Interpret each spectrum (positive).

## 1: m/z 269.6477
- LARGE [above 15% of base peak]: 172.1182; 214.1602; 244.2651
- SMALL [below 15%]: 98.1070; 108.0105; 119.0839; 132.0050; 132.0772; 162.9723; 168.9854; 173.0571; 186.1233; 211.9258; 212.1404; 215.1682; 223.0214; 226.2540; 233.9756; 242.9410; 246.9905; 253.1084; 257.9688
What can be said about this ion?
Not annotated. Elutes at 474 s.

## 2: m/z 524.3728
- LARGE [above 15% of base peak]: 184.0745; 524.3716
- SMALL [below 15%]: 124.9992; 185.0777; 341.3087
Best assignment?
The ion is C26H55NO7P+. Class: Glycerophospholipids. Confidence 1.00. Elutes at 478 s.
Assigned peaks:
  184.0745 C5H15NO4P+
  341.3087 C24H39N+•
  524.3716 precursor

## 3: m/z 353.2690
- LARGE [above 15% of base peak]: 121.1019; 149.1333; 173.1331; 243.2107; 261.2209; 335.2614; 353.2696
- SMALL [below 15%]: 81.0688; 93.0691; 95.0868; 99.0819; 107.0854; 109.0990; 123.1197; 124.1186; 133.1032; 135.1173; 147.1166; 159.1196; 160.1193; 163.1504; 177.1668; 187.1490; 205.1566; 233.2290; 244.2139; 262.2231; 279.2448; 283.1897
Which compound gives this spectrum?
C21H37O4+; most likely C21H36O4 as [M+H]+. No structure assigned. Confidence 0.94. Elutes at 492 s.
Assigned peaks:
  95.0868 C7H11+
  107.0854 C8H11+
  121.1019 C9H13+
  135.1173 C10H15+
  147.1166 C11H15+
  149.1333 C11H17+
  173.1331 C13H17+
  187.1490 C14H19+
  243.2107 C18H27+
  261.2209 C18H29O+
  283.1897 C16H27O4+
  353.2696 precursor

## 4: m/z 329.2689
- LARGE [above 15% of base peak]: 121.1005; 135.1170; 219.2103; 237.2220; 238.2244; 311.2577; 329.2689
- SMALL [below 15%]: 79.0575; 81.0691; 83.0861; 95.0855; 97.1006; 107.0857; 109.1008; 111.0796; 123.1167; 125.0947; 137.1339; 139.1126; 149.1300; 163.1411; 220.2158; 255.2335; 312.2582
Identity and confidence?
The ion is C19H37O4+. Confidence 1.00. Elutes at 507 s.
Assigned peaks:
  83.0861 C6H11+
  95.0855 C7H11+
  97.1006 C7H13+
  107.0857 C8H11+
  109.1008 C8H13+
  123.1167 C9H15+
  135.1170 C10H15+
  137.1339 C10H17+
  139.1126 C9H15O+
  219.2103 C16H27+
  237.2220 C16H29O+
  255.2335 C16H31O2+
  311.2577 C19H35O3+
  329.2689 precursor

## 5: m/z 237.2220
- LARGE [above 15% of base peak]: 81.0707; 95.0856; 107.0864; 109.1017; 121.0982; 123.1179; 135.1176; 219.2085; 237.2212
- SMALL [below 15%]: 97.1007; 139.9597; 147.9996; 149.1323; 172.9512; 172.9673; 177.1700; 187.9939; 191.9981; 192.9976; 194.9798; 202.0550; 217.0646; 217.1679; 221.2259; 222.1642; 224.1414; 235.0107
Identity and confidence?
The ion is C16H29O+. Confidence 1.00. Elutes at 510 s.
Assigned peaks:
  81.0707 C6H9+
  95.0856 C7H11+
  97.1007 C7H13+
  107.0864 C8H11+
  109.1017 C8H13+
  123.1179 C9H15+
  135.1176 C10H15+
  149.1323 C11H17+
  237.2212 precursor
Ranked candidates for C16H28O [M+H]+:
  Ambroxide, CC1(C)CCCC2(C)C1CCC1(C)OCCC12 0.19
  other 0.81

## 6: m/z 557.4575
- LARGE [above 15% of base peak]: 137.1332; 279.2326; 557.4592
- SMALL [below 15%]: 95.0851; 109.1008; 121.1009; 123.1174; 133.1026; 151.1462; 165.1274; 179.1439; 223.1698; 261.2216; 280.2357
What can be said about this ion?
The ion is C36H61O4+. Class: Fatty Acyls. Confidence 1.00. Elutes at 535 s.
Assigned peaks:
  95.0851 C7H11+
  109.1008 C8H13+
  121.1009 C9H13+
  123.1174 C9H15+
  133.1026 C10H13+
  137.1332 C10H17+
  165.1274 C11H17O+
  179.1439 C12H19O+
  223.1698 C14H23O2+
  261.2216 C18H29O+
  279.2326 C18H31O2+
  557.4592 precursor

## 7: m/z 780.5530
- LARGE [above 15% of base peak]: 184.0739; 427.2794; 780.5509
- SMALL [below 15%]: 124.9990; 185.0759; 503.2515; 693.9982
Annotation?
PC 36:5, C44H78NO8P, [M+H]+; phosphatidylcholine by its class-specific fragments. Elutes at 539 s.
Assigned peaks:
  184.0739 C5H15NO4P+
  780.5509 precursor

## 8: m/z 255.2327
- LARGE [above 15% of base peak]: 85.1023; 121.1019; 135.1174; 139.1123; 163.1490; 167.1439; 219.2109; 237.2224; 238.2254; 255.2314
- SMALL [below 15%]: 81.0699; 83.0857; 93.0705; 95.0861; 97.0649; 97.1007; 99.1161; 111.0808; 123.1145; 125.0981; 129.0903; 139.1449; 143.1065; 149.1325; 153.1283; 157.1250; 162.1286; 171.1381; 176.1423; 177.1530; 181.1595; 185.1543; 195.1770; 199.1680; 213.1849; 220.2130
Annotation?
The ion is C16H31O2+. Confidence 1.00. Elutes at 551 s.
Assigned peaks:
  81.0699 C6H9+
  83.0857 C6H11+
  85.1023 C6H13+
  93.0705 C7H9+
  95.0861 C7H11+
  97.0649 C6H9O+
  97.1007 C7H13+
  111.0808 C7H11O+
  121.1019 C9H13+
  135.1174 C10H15+
  139.1123 C9H15O+
  143.1065 C8H15O2+
  153.1283 C10H17O+
  167.1439 C11H19O+
  171.1381 C10H19O2+
  181.1595 C12H21O+
  185.1543 C11H21O2+
  213.1849 C13H25O2+
  219.2109 C16H27+
  237.2224 C16H29O+
  255.2314 precursor

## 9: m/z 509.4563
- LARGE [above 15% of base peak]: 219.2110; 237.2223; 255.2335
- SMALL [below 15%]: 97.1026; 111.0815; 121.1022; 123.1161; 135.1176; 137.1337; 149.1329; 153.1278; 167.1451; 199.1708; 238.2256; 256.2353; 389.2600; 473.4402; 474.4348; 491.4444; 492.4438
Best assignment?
The ion is C32H61O4+. Confidence 1.00. Elutes at 552 s.
Assigned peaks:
  111.0815 C7H11O+
  121.1022 C9H13+
  135.1176 C10H15+
  137.1337 C10H17+
  149.1329 C11H17+
  153.1278 C10H17O+
  199.1708 C12H23O2+
  219.2110 C16H27+
  237.2223 C16H29O+
  255.2335 C16H31O2+

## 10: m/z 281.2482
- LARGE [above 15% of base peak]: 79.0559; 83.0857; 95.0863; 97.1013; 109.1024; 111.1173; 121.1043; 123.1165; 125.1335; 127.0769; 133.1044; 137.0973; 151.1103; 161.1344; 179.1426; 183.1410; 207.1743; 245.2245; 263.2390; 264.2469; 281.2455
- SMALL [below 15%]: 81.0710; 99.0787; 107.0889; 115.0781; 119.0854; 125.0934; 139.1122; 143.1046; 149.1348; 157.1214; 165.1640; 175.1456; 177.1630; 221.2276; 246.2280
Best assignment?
The ion is C18H33O2+. Class: Fatty Acyls. Confidence 1.00. Elutes at 568 s.
Assigned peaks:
  81.0710 C6H9+
  83.0857 C6H11+
  95.0863 C7H11+
  97.1013 C7H13+
  109.1024 C8H13+
  111.1173 C8H15+
  119.0854 C9H11+
  123.1165 C9H15+
  125.1335 C9H17+
  137.0973 C9H13O+
  139.1122 C9H15O+
  165.1640 C12H21+
  207.1743 C14H23O+
  221.2276 C16H29+
  263.2390 C18H31O+
  281.2455 precursor

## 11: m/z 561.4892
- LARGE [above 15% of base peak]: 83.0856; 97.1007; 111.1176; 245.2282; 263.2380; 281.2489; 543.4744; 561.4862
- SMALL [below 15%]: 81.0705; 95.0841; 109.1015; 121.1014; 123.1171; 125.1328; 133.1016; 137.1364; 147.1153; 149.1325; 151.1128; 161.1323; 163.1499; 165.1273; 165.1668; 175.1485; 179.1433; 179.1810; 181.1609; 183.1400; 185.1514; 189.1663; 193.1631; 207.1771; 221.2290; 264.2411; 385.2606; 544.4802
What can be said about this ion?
The ion is C36H65O4+. Class: Fatty Acyls. Confidence 1.00. Elutes at 569 s.
Assigned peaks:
  81.0705 C6H9+
  83.0856 C6H11+
  97.1007 C7H13+
  109.1015 C8H13+
  111.1176 C8H15+
  121.1014 C9H13+
  123.1171 C9H15+
  125.1328 C9H17+
  133.1016 C10H13+
  149.1325 C11H17+
  151.1128 C10H15O+
  161.1323 C12H17+
  165.1273 C11H17O+
  175.1485 C13H19+
  179.1433 C12H19O+
  179.1810 C13H23+
  245.2282 C18H29+
  263.2380 C18H31O+
  281.2489 C18H33O2+
  561.4862 precursor

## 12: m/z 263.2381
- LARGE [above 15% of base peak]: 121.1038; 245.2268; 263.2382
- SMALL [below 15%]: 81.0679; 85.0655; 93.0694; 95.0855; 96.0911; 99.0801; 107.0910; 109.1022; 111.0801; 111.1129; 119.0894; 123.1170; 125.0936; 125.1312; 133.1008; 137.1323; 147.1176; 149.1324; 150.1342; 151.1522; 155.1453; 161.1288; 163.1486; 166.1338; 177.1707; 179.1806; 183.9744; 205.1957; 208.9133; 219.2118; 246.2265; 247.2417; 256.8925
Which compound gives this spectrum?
The ion is C18H31O+. Class: Fatty Acyls. May be an in-source fragment. Confidence 1.00. Elutes at 569 s.
Assigned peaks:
  85.0655 C5H9O+
  93.0694 C7H9+
  95.0855 C7H11+
  99.0801 C6H11O+
  109.1022 C8H13+
  111.0801 C7H11O+
  123.1170 C9H15+
  133.1008 C10H13+
  137.1323 C10H17+
  147.1176 C11H15+
  149.1324 C11H17+
  163.1486 C12H19+
  179.1806 C13H23+
  205.1957 C15H25+
  219.2118 C16H27+
  245.2268 C18H29+
  263.2382 precursor

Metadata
Species: Mus musculus
Mass spectrometer: maXis
Sample metadata: material: small intestine; treatment: poly I:C, Streptococcus
Project: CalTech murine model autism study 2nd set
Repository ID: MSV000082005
